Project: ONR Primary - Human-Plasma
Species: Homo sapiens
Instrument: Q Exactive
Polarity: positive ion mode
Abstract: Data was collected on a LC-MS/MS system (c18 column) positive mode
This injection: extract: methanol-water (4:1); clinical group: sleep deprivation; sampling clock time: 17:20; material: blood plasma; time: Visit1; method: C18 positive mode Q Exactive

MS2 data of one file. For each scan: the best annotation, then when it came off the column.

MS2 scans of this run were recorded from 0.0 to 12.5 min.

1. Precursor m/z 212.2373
- STRONG, > 33 %: 212.2372 [C14H30N+ (precursor)]
- MEDIUM, 8–33 %: 83.0857 [C6H11+],147.9446,69.0701 [C5H9+],97.1010 [C7H13+],55.0547 [C4H7+]
- WEAK, ≤ 8 %: 88.9525,129.9346,57.0703 [C4H9+],129.0480
Call: Composition C14H30N+; not identified further. Retention 381 s.

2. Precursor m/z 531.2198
- STRONG, > 33 %: 355.1878 [C20H28NaO4+],531.2206 [C26H36NaO10+ (precursor)],309.1821 [C19H26NaO2+]
- WEAK, ≤ 8 %: 485.2151 [C25H34NaO8+ (loss of CH2O2)],365.8910
Call: Composition C26H36NaO10+; not identified further. Retention 312 s.

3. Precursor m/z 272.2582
- STRONG, > 33 %: 254.2475 [C16H32NO+ (loss of H2O)],272.2587 [C16H34NO2+ (precursor)]
- MEDIUM, 8–33 %: 100.0756 [C5H10NO+],255.2495
- WEAK, ≤ 8 %: 86.0600 [C4H8NO+],266.9095,254.2744,192.9112,58.0654,210.9227,104.0706
Call: Likely formula C16H33NO2 ([M+H]+, ion C16H34NO2+). Retention 308 s.
Ranked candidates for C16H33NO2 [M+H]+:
0.11 CCCCCCCCCCCCN1CCOC(O)C1 (in silico)
0.89 something else

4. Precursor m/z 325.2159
- STRONG, > 33 %: 325.2172 [C22H29O2+ (precursor)],133.0649 [C9H9O+],121.1012 [C9H13+],147.0804 [C10H11O+],135.1165 [C10H15+]
- MEDIUM, 8–33 %: 93.0697 [C7H9+],81.0698 [C6H9+],95.0854 [C7H11+],107.0856 [C8H11+],105.0700 [C8H9+],145.0653 [C10H9O+],161.1325 [C12H17+],307.2053 [C22H27O+ (loss of H2O)],79.0543 [C6H7+],91.0542 [C7H7+],133.1013 [C10H13+],67.0545 [C5H7+],107.0492 [C7H7O+]
Call: Composition C22H29O2+; not identified further. Retention 368 s.

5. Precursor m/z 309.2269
- STRONG, > 33 %: 59.0496 [C3H7O+]
- MEDIUM, 8–33 %: 117.0909 [C6H13O2+]
- WEAK, ≤ 8 %: 57.0340 [C3H5O+],152.9700
Call: Likely formula C15H32O6 ([M+H]+, ion C15H33O6+). Likely class: Organooxygen compounds. Retention 204 s.
Ranked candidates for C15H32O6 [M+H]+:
0.28 PPG (5), CC(O)COC(C)COC(C)COC(C)COC(C)CO
0.08 CC(O)COCC(C)OC(C)COCC(C)OC(C)CO
0.04 CC(O)COC(C)COCC(C)OCC(C)OCC(C)O
0.03 OCCCOCCCOCCCOCCCOCCCO
0.57 something else

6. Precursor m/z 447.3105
- STRONG, > 33 %: 255.2108 [C19H27+],273.2202
- MEDIUM, 8–33 %: 161.1326 [C12H17+],147.1166 [C11H15+],159.1169 [C12H15+]
- WEAK, ≤ 8 %: 225.9928,447.3117 [C27H43O5+ (precursor)],300.2595,171.8123,173.1332 [C13H17+],96.0157,352.0810,208.1885
Call: Likely formula C27H42O5 ([M+H]+, ion C27H43O5+). Retention 396 s.
Ranked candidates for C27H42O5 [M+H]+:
0.30 CC1COC2(OC3CC4C5CCC6CC(O)CCC6(C)C5CCC4(C)C3C2C)C(O)C1=O
0.04 CC1C2C(CC3C4CCC5CC(O)CCC5(C)C4CCC32C)OC12CCC(C(=O)O)CO2 (in silico)
0.66 something else

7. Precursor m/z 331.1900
- STRONG, > 33 %: 285.1845 [C19H25O2+ (loss of CH2O2)],331.1897 [C20H27O4+ (precursor)],267.1739 [C19H23O+ (loss of CH2O2 + H2O)],191.1065 [C12H15O2+]
- MEDIUM, 8–33 %: 215.1061 [C14H15O2+],225.1275 [C16H17O+],197.0958 [C14H13O+],243.1377 [C16H19O2+ (loss of C4H8O2)],286.1881,303.1957 [C19H27O3+ (loss of CO)]
- WEAK, ≤ 8 %: 217.1233 [C14H17O2+],245.1530 [C16H21O2+ (loss of C4H6O2)],142.9070,81.0695,102.8827,86.1017
Call: Formula C20H26O4, ion [M+H]+. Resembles carnosol (CC(C)c1cc2c(c(O)c1O)C13CCCC(C)(C)C1CC2OC3=O) but not peak for peak; possibly an isomer. Compound class: Lipids and lipid-like molecules > Prenol lipids. Retention 290 s.

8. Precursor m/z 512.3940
- STRONG, > 33 %: 312.2888 [C19H38NO2+],255.2315 [C16H31O2+],123.1168 [C9H15+]
- MEDIUM, 8–33 %: 102.0913 [C5H12NO+],512.3936 [C29H54NO6+ (precursor)],81.0701 [C6H9+]
- WEAK, ≤ 8 %: 338.3064 [C21H40NO2+],141.9670,182.1788,163.1477 [C12H19+],76.0378
Call: Tentative composition C29H54NO6+. Retention 395 s.

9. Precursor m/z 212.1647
- STRONG, > 33 %: 166.1590 [C11H20N+ (loss of CH2O2)],212.1642 [C12H22NO2+ (precursor)],149.1325 [C11H17+ (loss of CH5NO2)],83.0856 [C6H11+],69.0702 [C5H9+]
- MEDIUM, 8–33 %: 81.0701 [C6H9+],93.0697 [C7H9+],107.0856 [C8H11+],121.1012 [C9H13+ (loss of C3H9NO2)],67.0545 [C5H7+],57.0703 [C4H9+],95.0854 [C7H11+],167.1430 [C11H19O+ (loss of CH3NO)],184.1700 [C11H22NO+ (loss of CO)],159.1164 [C12H15+ (loss of 2 H2O + NH3)]
- WEAK, ≤ 8 %: 79.0542 [C6H7+],110.0963 [C7H12N+],111.0804 [C7H11O+]
Call: Composition C12H22NO2+; not identified further. Retention 235 s.

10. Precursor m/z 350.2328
- STRONG, > 33 %: 350.2325 [C20H32NO4+ (precursor)]
- MEDIUM, 8–33 %: 332.2220 [C20H30NO3+ (loss of H2O)],318.2055 [C19H28NO3+ (loss of CH4O)]
- WEAK, ≤ 8 %: 197.8096,316.0199,85.9681,256.8640,69.0338 [C4H5O+]
Call: Composition C20H32NO4+; not identified further. Retention 230 s.

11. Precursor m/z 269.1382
- STRONG, > 33 %: 139.0024,157.0132 [C6H5O5+]
- MEDIUM, 8–33 %: 57.0704 [C4H9+],111.0078 [C5H3O3+]
- WEAK, ≤ 8 %: 220.0645,86.0707,109.1011 [C8H13+],60.8920,83.0258
Call: Likely formula C14H20O5 ([M+H]+, ion C14H21O5+). Likely class: Furans. Retention 440 s.

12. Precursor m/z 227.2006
- STRONG, > 33 %: 227.2006 [C14H27O2+ (precursor)],109.1012 [C8H13+],95.0855 [C7H11+]
- MEDIUM, 8–33 %: 81.0700 [C6H9+],67.0547 [C5H7+],135.1162,83.0857 [C6H11+],69.0702 [C5H9+],71.0495 [C4H7O+],93.0698 [C7H9+],107.0855 [C8H11+],121.1009 [C9H13+],55.0547 [C4H7+],149.1328 [C11H17+ (loss of C3H10O2)]
- WEAK, ≤ 8 %: 191.1789 [C14H23+ (loss of 2 H2O)],90.9766,97.1012 [C7H13+],57.0702 [C4H9+]
Call: Likely formula C14H26O2 ([M+H]+, ion C14H27O2+). Retention 349 s.
Ranked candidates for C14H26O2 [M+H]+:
0.06 oxacyclopentadecan-8-one, O=C1CCCCCCCOCCCCCC1
0.05 14-hydroxytetradec-9-en-2-one, CC(=O)CCCCCCC=CCCCCO
0.04 tetradeca-5,9-diene-1,14-diol, OCCCCC=CCCC=CCCCCO
0.85 something else

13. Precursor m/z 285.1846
- STRONG, > 33 %: 267.1740 [C19H23O+ (loss of H2O)],215.1062 [C14H15O2+ (loss of C5H10)],285.1843 [C19H25O2+ (precursor)],197.0963 [C14H13O+ (loss of C5H12O)]
- MEDIUM, 8–33 %: 243.1379 [C16H19O2+ (loss of C3H6)],225.1271 [C16H17O+ (loss of C3H8O)],268.1775,173.0596 [C11H9O2+]
- WEAK, ≤ 8 %: 243.1135,216.1098,239.1799 [C18H23+ (loss of CH2O2)],87.1180,81.0697,191.1053,169.1012,258.7101,87.9547
Call: Composition C19H25O2+; not identified further. May be an in-source fragment. Retention 290 s.

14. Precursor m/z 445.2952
- STRONG, > 33 %: 271.2054 [C19H27O+],253.1947 [C19H25+]
- MEDIUM, 8–33 %: 157.1007 [C12H13+],121.1010 [C9H13+],159.1168 [C12H15+],147.1166 [C11H15+]
- WEAK, ≤ 8 %: 107.0853 [C8H11+],175.1120 [C12H15O+],99.0438 [C5H7O2+],254.1979,109.1008 [C8H13+],147.0205,272.2097,95.0851 [C7H11+],119.0854 [C9H11+],133.1012 [C10H13+],163.1113,397.8362
Call: Likely formula C27H40O5 ([M+H]+, ion C27H41O5+). Likely class: Steroids and steroid derivatives. Retention 369 s.

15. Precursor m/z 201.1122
- STRONG, > 33 %: 55.0547 [C4H7+],101.0597 [C5H9O2+],111.0440 [C6H7O2+ (loss of C4H10O2)],129.0546 [C6H9O3+ (loss of C4H8O)]
- MEDIUM, 8–33 %: 147.0656 [C6H11O4+ (loss of C4H6)],201.1114 [C10H17O4+ (precursor)],83.0493 [C5H7O+]
- WEAK, ≤ 8 %: 183.1013 [C10H15O3+ (loss of H2O)],177.9561,179.0242,130.0581,101.0352,178.9252,112.0474,53.0390,82.1080
Call: Composition C10H17O4+; not identified further. Retention 235 s.

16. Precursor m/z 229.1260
- STRONG, > 33 %: 81.0700 [C6H9+],87.0263 [C4H7S+],67.0544 [C5H7+]
- MEDIUM, 8–33 %: 101.0419 [C5H9S+],55.0547 [C4H7+],69.0701 [C5H9+]
- WEAK, ≤ 8 %: 95.0854 [C7H11+],79.0546 [C6H7+],57.0703 [C4H9+],71.9048,51.0189
Call: Composition C12H21O2S+; not identified further. Retention 262 s.

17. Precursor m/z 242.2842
- STRONG, > 33 %: 242.2838 [C16H36N+ (precursor)]
- MEDIUM, 8–33 %: 57.0704 [C4H9+],71.0858 [C5H11+]
- WEAK, ≤ 8 %: 130.1588 [C8H20N+],101.8962,50.0353
Call: Composition C16H36N+; not identified further. Likely class: Organonitrogen compounds. Retention 322 s.

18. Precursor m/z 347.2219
- STRONG, > 33 %: 347.2222 [C21H31O4+ (precursor)],329.2111 [C21H29O3+ (loss of H2O)]
- MEDIUM, 8–33 %: 149.1326 [C11H17+],225.1641 [C17H21+],311.2001 [C21H27O2+ (loss of 2 H2O)]
- WEAK, ≤ 8 %: 269.1900 [C19H25O+ (loss of C2H6O3)],243.1735 [C17H23O+],81.0700 [C6H9+],161.0970 [C11H13O+],135.1167 [C10H15+],161.1339,107.0854 [C8H11+],80.9480,95.0857 [C7H11+],112.0993,147.0807 [C10H11O+]
Call: Composition C21H31O4+; not identified further. Retention 222 s.
Ranked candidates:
0.30 Tetrahydrocortisone, CC12CCC(O)CC1CCC1C2C(=O)CC2(C)C1CCC2(O)C(=O)CO as [M+H-H2O]+
0.25 CC12CCCC=C1CCC1C2C(=O)CC2(C)C1CCC2(O)C(=O)CO as [M+H]+
0.06 2beta,21-Dihydroxypregn-4-ene-3,20-dione, CC12CC(O)C(=O)C=C1CCC1C2CCC2(C)C(C(=O)CO)CCC12 as [M+H]+
0.05 CC12CCCC1C1CCC3=CC(=O)C(C(=O)CO)CC3(CO)C1CC2 as [M+H]+
0.34 something else

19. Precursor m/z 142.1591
- STRONG, > 33 %: 142.1590 [C9H20N+ (precursor)],69.0702 [C5H9+ (loss of C4H11N)],120.0236,83.0856 [C6H11+ (loss of C3H9N)],55.0547 [C4H7+ (loss of C5H13N)]
- MEDIUM, 8–33 %: 79.0180,60.9581,118.9674,88.0231,97.0076,57.0705 [C4H9+ (loss of C5H11N)]
- WEAK, ≤ 8 %: 113.9637,72.9372,70.0127,59.9307,56.9651,102.0129,70.0731
Call: Composition C9H20N+; not identified further. Retention 263 s.

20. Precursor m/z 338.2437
- STRONG, > 33 %: 338.2427 [C18H32N3O3+ (precursor)],110.0711 [C5H8N3+],292.2384 [C17H30N3O+ (loss of CH2O2)]
- MEDIUM, 8–33 %: 156.0769 [C6H10N3O2+],320.2213
- WEAK, ≤ 8 %: 128.8858,121.9698,52.0185 [C3H2N+]
Call: Likely formula C18H31N3O3 ([M+H]+, ion C18H32N3O3+). Likely class: Carboxylic acids and derivatives. Retention 221 s.
Ranked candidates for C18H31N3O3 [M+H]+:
0.26 2-(dodecanoylamino)-3-(1H-imidazol-5-yl)propanoic acid, CCCCCCCCCCCC(=O)NC(Cc1cnc[nH]1)C(=O)O
0.74 something else

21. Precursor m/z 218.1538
- STRONG, > 33 %: 125.0960 [C8H13O+ (loss of C6H7N)],218.1542 [C14H20NO+ (precursor)],146.0965 [C10H12N+ (loss of C4H8O)]
- MEDIUM, 8–33 %: 200.1433 [C14H18N+ (loss of H2O)],57.0339 [C3H5O+],153.9365,162.1272 [C11H16N+ (loss of C3H4O)],120.0442 [C7H6NO+ (loss of C7H14)],106.0652 [C7H8N+],152.1001
- WEAK, ≤ 8 %: 190.8604,172.1123 [C12H14N+ (loss of C2H6O)],107.0854 [C8H11+]
Call: Likely formula C14H19NO ([M+H]+, ion C14H20NO+). Retention 337 s.

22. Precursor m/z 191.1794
- STRONG, > 33 %: 135.1165 [C10H15+ (loss of C4H8)],191.1788 [C14H23+ (precursor)]
- MEDIUM, 8–33 %: 121.1011 [C9H13+ (loss of C5H10)],83.0856 [C6H11+],135.0806,149.1327 [C11H17+ (loss of C3H6)],93.0697 [C7H9+ (loss of C7H14)],107.0855 [C8H11+ (loss of C6H12)]
- WEAK, ≤ 8 %: 69.0701 [C5H9+],136.1199,109.1010 [C8H13+ (loss of C6H10)],121.0641,149.0222,57.0703 [C4H9+],179.1562,167.9514,134.8237,94.0728
Call: Composition C14H23+; not identified further. Retention 319 s.

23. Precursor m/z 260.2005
- STRONG, > 33 %: 260.2006 [C17H26NO+ (precursor)]
- MEDIUM, 8–33 %: 167.1427 [C11H19O+ (loss of C6H7N)],242.1877
- WEAK, ≤ 8 %: 57.0338 [C3H5O+],172.9522,92.9463,125.0955 [C8H13O+],52.0252
Call: Composition C17H26NO+; not identified further. Retention 348 s.

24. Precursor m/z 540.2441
- STRONG, > 33 %: 283.1691 [C19H23O2+]
- MEDIUM, 8–33 %: 347.1849 [C20H27O5+],223.1113 [C16H15O+]
- WEAK, ≤ 8 %: 273.1148,458.9991,284.1737,459.2009 [C25H31O8+ (loss of CH7NO3)],219.7513,487.2894,329.1789,265.1589 [C19H21O+],81.0338 [C5H5O+],168.9165
Call: Composition C26H38NO11+; not identified further. Retention 245 s.

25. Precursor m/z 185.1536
- STRONG, > 33 %: 109.1012 [C8H13+ (loss of C3H8O2)],84.9598,67.0545 [C5H7+],185.1531 [C11H21O2+ (precursor)],107.0855 [C8H11+ (loss of C3H10O2)],149.1326 [C11H17+ (loss of 2 H2O)]
- MEDIUM, 8–33 %: 69.0702 [C5H9+],93.0698 [C7H9+ (loss of C4H12O2)],85.0647 [C5H9O+],71.0495 [C4H7O+],81.0699 [C6H9+],121.1009 [C9H13+ (loss of C2H8O2)],162.0072,83.0857 [C6H11+],102.9700,142.1588,55.0547 [C4H7+],123.1168 [C9H15+ (loss of C2H6O2)]
Call: Composition C11H21O2+; not identified further. Retention 261 s.
Ranked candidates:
0.11 undecane-2,10-dione, CC(=O)CCCCCCCC(C)=O as [M+H]+
0.04 4,6-dihydroxy-9-methyldecan-2-one, CC(=O)CC(O)CC(O)CCC(C)C as [M+H-H2O]+
0.85 something else

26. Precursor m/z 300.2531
- STRONG, > 33 %: 242.2111 [C14H28NO2+ (loss of C3H6O)],196.2062 [C13H26N+]
- MEDIUM, 8–33 %: 72.0810 [C4H10N+]
- WEAK, ≤ 8 %: 162.1621
Call: Likely formula C17H33NO3 ([M+H]+, ion C17H34NO3+). Likely class: Carboxylic acids and derivatives. Retention 264 s.
